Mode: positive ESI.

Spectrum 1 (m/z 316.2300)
69.0702;31 [C5H9+] 76.0217;15 [C2H6NS+] 81.0699;33 [C6H9+] 83.0858;27 [C6H11+] 87.0263;46 [C4H7S+] 95.0854;28 [C7H11+] 97.1014;16 [C7H13+] 212.2371;66 [C14H30N+] 270.2247;29 [C16H32NS+ (CH2O2 lost)] 316.2301;100 [C17H34NO2S+ (precursor)]
Likely formula C17H33NO2S ([M+H]+, ion C17H34NO2S+). Class: Carboxylic acids and derivatives. Retention time: 376 s.
Candidates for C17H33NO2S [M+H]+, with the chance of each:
- 2-tridecyl-1,3-thiazolidine-4-carboxylic acid, CCCCCCCCCCCCCC1NC(C(=O)O)CS1 (0.42)
- none of these (0.58)

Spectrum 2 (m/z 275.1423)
86.0061;19 [C3H4NS+] 132.0111;37 [C4H6NO2S+] 135.0803;28 [C9H11O+] 151.0576;19 [C9H11S+] 154.1229;46 [C9H16NO+] 169.0681;25 [C9H13OS+] 212.1106;60 [C11H18NOS+ (CH5NO2 lost)] 230.1210;19 [C11H20NO2S+ (CH3NO lost)] 258.1157;37 [C12H20NO3S+ (NH3 lost)] 275.1423;100 [C12H23N2O3S+ (precursor)]
Likely formula C12H22N2O3S ([M+H]+, ion C12H23N2O3S+). Class: Carboxylic acids and derivatives. Retention time: 132 s.
Candidates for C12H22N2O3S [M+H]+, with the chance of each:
- NC(=O)CCCCCCCC1NC(C(=O)O)CS1 (in silico) (0.13)
- none of these (0.87)

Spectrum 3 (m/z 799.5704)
209.1311;3 337.2514;8 [C24H33O+] 355.2628;100 [C24H35O2+] 356.2665;11 373.2734;34 [C24H37O3+]
Composition C48H79O9+; not identified further. Another ion of the same compound would help confirm this. Retention time: 298 s.

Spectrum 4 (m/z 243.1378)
145.9647;6 163.0755;10 [C10H11O2+ (C6H8 lost)] 191.2459;8 199.1122;60 [C14H15O+ (C2H4O lost)] 201.1261;8 215.1428;36 [C15H19O+ (CO lost)] 225.1265;8 [C16H17O+ (H2O lost)] 243.1384;100 [C16H19O2+ (precursor)]
Composition C16H19O2+; not identified further. Retention time: 256 s.

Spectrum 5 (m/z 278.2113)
75.8853;1 80.9478;3 149.1198;1 165.0915;2 [C10H13O2+] 232.2057;3 [C16H26N+ (CH2O2 lost)] 245.7558;2 260.2010;39 [C17H26NO+ (H2O lost)] 261.2035;2 278.2110;100 [C17H28NO2+ (precursor)]
Likely formula C17H27NO2 ([M+H]+, ion C17H28NO2+). Retention time: 230 s.

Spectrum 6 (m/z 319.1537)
128.1355;4 169.1115;5 191.0703;100 [C11H11O3+] 203.0700;33 [C12H11O3+] 217.0853;7 [C13H13O3+] 319.1549;54 [C18H23O5+ (precursor)]
Composition C18H23O5+; not identified further. Retention time: 289 s.

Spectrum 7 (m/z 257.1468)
74.0967;4 [C4H12N+] 80.9479;11 82.9450;6 104.1069;57 [C5H14NO+] 124.9997;6 126.0661;6 140.0681;100 [C5H11NNaO2+] 184.0732;4 239.0640;6 257.1467;5 [C10H22N2NaO4+ (precursor)]
Composition C10H22N2NaO4+; not identified further. Class: Carboxylic acids and derivatives. Retention time: 19 s.

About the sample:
Organism: Rattus norvegicus
Mass spectrometer: Q Exactive
Preparation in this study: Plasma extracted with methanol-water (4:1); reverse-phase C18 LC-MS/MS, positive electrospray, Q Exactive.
Time: day 60
Latitude and longitude as deposited: 40.10 N, 102.50 W
Material: blood plasma
Extract: methanol-water (4:1)
Treatment: prebiotic diet
Light cycle: circadian disruption
Strain: Sprague-Dawley
Method: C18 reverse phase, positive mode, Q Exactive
Dataset: ONR Primary - Rat - plasma
